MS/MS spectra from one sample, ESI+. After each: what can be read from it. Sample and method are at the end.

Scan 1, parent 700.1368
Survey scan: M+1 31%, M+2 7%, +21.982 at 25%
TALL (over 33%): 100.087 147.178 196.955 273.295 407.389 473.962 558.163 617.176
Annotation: Peaks explained: 196.955 C4H2FO6S+, 100.087 C4H10N3+. Formula only (level 4): C27H30FN5O12S2, [M+H]+. Retention time: 1.5 min. Energy setting: 50.

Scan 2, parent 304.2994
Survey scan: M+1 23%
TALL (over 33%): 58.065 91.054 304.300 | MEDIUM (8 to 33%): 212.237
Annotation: Main product ions: 91.054 C7H7+, 58.065 C3H8N+. The ion is C21H38N+. Class: Benzene and substituted derivatives. Estimated probability 1.00. Retention time: 1.4 min. Energy setting: 50.

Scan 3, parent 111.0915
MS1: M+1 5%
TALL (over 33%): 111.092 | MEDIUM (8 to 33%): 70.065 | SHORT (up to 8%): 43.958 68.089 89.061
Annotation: The ion is C6H11N2+. Estimated probability 0.99. Retention time: 1.4 min. Energy setting: 50.

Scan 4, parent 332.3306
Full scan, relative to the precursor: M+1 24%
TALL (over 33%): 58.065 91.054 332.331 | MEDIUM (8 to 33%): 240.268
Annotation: Benzyl-dimethyl-tetradecylammonium, CCCCCCCCCCCCCC[N+](C)(C)Cc1ccccc1 or a close isomer (C23H42N, [M]+). Class: Benzene and substituted derivatives. Estimated probability 0.97. Retention time: 1.5 min. Energy setting: 50.
Structure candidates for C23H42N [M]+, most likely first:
- Benzyl-dimethyl-tetradecylammonium, CCCCCCCCCCCCCC[N+](C)(C)Cc1ccccc1 (0.97)
- none of these (0.03)

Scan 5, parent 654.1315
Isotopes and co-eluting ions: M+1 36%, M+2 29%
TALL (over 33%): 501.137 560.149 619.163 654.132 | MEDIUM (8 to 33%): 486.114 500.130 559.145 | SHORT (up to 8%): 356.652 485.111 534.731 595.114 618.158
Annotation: Unassigned. Retention time: 1.4 min. Energy setting: 50.

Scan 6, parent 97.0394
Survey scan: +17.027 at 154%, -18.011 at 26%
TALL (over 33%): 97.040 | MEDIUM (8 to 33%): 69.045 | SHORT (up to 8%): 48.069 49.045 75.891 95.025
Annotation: C4H5N2O+; most likely C4H4N2O as [M+H]+. No structure assigned. Estimated probability 0.95. Retention time: 1.5 min. Energy setting: 50.
Structure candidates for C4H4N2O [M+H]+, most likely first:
- Pyrimidone, Oc1ncccn1 (0.29)
- none of these (0.71)

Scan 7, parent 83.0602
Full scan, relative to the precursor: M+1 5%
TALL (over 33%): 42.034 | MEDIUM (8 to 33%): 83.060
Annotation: The ion is C4H7N2+. Estimated probability 0.99. Retention time: 1.3 min. Energy setting: 50.

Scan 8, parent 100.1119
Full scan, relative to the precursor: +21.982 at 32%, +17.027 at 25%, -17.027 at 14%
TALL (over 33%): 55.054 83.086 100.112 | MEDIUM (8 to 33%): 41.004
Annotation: Main product ions: 83.086 C6H11+, 55.054 C4H7+. The ion is C6H14N+. Estimated probability 1.00. Retention time: 1.3 min. Energy setting: 50.

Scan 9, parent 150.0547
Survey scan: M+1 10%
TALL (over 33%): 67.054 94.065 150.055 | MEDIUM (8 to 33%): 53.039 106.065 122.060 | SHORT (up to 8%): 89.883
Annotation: Assigned ions: 122.060 C7H8NO+, 94.065 C6H8N+, 67.054 C5H7+. The ion is C8H8NO2+. Class: Pyridines and derivatives. Estimated probability 1.00. Retention time: 1.4 min. Energy setting: 50.

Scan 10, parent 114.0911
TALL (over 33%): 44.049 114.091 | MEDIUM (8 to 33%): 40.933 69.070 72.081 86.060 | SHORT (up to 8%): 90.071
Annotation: Main product ions: 72.081 C4H10N+, 44.049 C2H6N+. The ion is C6H12NO+. Estimated probability 0.97. Retention time: 1.3 min. Energy setting: 50.

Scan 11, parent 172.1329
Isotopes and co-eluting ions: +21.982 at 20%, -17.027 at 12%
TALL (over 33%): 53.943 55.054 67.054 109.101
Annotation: The ion is C9H18NO2+. Estimated probability 1.00. Retention time: 1.4 min. Energy setting: 50.

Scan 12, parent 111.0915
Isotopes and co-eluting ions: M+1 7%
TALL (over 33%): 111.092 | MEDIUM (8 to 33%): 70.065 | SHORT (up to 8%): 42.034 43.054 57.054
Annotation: The ion is C6H11N2+. Estimated probability 0.99. Retention time: 1.3 min. Energy setting: 50.

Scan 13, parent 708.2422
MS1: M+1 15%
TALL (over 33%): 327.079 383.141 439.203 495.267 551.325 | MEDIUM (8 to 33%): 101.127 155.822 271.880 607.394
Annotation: No confident match or formula. Retention time: 1.5 min. Energy setting: 50.

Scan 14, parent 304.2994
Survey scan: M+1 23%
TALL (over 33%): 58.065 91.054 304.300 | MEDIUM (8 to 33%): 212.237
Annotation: Benzododecinium, CCCCCCCCCCCC[N+](C)(C)Cc1ccccc1 or a close isomer (C21H38N, [M]+). Class: Benzene and substituted derivatives. Estimated probability 0.97. Retention time: 1.3 min. Energy setting: 50.
Structure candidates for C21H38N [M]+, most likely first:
- Benzododecinium, CCCCCCCCCCCC[N+](C)(C)Cc1ccccc1 (0.97)
- none of these (0.03)

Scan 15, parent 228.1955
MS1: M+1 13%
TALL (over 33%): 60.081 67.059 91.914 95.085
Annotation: The ion is C13H26NO2+. Estimated probability 0.98. Retention time: 1.3 min. Energy setting: 50.

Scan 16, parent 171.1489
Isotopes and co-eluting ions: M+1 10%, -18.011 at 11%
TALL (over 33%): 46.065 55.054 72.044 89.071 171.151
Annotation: C9H19N2O+; most likely C9H18N2O as [M+H]+. No structure assigned. Class: Organic carbonic acids and derivatives. Estimated probability 0.99. Retention time: 1.5 min. Energy setting: 50.
Structure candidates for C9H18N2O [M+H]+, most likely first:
- 3-Cyclohexyl-1,1-dimethylurea, CN(C)C(=O)NC1CCCCC1 (0.10)
- none of these (0.90)

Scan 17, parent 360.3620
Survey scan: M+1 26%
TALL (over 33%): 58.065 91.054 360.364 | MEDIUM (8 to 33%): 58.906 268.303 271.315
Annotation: Assigned ions: 91.054 C7H7+, 58.065 C3H8N+. The ion is C25H46N+. Class: Benzene and substituted derivatives. Estimated probability 1.00. Retention time: 1.3 min. Energy setting: 50.

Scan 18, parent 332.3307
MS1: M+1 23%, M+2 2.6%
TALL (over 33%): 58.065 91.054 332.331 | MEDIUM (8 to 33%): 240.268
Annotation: Benzyl-dimethyl-tetradecylammonium, CCCCCCCCCCCCCC[N+](C)(C)Cc1ccccc1 or a close isomer (C23H42N, [M]+). Class: Benzene and substituted derivatives. Estimated probability 0.97. Retention time: 1.4 min. Energy setting: 50.
Structure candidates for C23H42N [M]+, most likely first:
- Benzyl-dimethyl-tetradecylammonium, CCCCCCCCCCCCCC[N+](C)(C)Cc1ccccc1 (0.97)
- none of these (0.03)

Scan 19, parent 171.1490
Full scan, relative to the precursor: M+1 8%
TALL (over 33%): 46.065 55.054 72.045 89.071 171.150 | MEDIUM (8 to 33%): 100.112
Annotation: Fragment formulas: 100.112 C6H14N+, 89.071 C3H9N2O+, 72.045 C3H6NO+, 55.054 C4H7+, 46.065 C2H8N+. C9H19N2O+; most likely C9H18N2O as [M+H]+. No structure assigned. Class: Organic carbonic acids and derivatives. Estimated probability 0.99. Retention time: 1.3 min. Energy setting: 50.
Structure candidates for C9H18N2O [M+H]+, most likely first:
- 3-Cyclohexyl-1,1-dimethylurea, CN(C)C(=O)NC1CCCCC1 (0.19)
- none of these (0.81)

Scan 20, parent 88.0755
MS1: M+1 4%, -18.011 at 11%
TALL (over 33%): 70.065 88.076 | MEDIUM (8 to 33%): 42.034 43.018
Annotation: C4H10NO+; most likely C4H9NO as [M+H]+. No structure assigned. Estimated probability 0.92. Retention time: 1.3 min. Energy setting: 50.
Structure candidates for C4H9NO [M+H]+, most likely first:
- Dimethylacetamide, CC(=O)N(C)C (0.15)
- N-ethylacetamide, CCNC(C)=O (0.06)
- 2-(1-Aziridinyl)ethanol, OCCN1CC1 (0.04)
- none of these (0.75)

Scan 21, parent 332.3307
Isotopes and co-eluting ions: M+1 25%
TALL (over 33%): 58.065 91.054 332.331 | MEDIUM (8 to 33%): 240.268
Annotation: The ion is C23H42N+. Class: Benzene and substituted derivatives. Estimated probability 1.00. Retention time: 1.3 min. Energy setting: 50.

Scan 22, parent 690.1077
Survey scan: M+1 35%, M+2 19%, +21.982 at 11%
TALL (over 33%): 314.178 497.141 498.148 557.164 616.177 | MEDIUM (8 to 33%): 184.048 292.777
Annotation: Not annotated. Retention time: 1.5 min. Energy setting: 50.

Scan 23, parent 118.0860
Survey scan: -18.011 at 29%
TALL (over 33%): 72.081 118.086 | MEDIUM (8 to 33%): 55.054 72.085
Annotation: The ion is C5H12NO2+. Class: Carboxylic acids and derivatives. Estimated probability 1.00. Retention time: 1.5 min. Energy setting: 50.

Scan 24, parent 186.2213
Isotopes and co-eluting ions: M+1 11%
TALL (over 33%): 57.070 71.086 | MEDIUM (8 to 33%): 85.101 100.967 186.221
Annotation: The ion is C12H28N+. Class: Organonitrogen compounds. Estimated probability 1.00. Retention time: 1.5 min. Energy setting: 50.

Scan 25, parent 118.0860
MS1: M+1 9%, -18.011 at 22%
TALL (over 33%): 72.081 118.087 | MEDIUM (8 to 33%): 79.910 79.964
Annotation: The ion is C5H12NO2+. Class: Carboxylic acids and derivatives. Estimated probability 0.99. Retention time: 1.4 min. Energy setting: 50.

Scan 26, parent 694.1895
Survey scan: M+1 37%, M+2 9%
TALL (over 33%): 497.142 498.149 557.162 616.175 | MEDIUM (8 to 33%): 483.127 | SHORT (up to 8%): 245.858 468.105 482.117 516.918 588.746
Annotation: Not annotated. Retention time: 1.5 min. Energy setting: 50.

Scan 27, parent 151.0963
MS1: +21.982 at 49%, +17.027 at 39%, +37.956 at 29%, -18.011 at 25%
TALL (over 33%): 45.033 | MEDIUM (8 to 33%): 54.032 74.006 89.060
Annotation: C6H15O4+; most likely C6H14O4 as [M+H]+. No structure assigned. Estimated probability 0.92. Retention time: 1.4 min. Energy setting: 50.
Structure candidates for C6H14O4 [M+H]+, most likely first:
- Triethylene glycol, OCCOCCOCCO (0.35)
- none of these (0.65)

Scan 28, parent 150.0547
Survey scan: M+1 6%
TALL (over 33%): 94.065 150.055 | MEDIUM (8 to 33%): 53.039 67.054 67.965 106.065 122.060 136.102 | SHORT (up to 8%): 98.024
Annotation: Main product ions: 122.060 C7H8NO+, 94.065 C6H8N+. The ion is C8H8NO2+. Class: Pyridines and derivatives. Estimated probability 1.00. Retention time: 1.3 min. Energy setting: 50.

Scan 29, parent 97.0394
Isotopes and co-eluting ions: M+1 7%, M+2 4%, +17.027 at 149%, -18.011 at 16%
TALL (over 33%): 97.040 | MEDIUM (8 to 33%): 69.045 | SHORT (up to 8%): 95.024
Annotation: C4H5N2O+; most likely C4H4N2O as [M+H]+. No structure assigned. Estimated probability 0.90. Retention time: 1.3 min. Energy setting: 50.

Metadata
Instrument: Thermo Orbitrap Exploris 240
Sample: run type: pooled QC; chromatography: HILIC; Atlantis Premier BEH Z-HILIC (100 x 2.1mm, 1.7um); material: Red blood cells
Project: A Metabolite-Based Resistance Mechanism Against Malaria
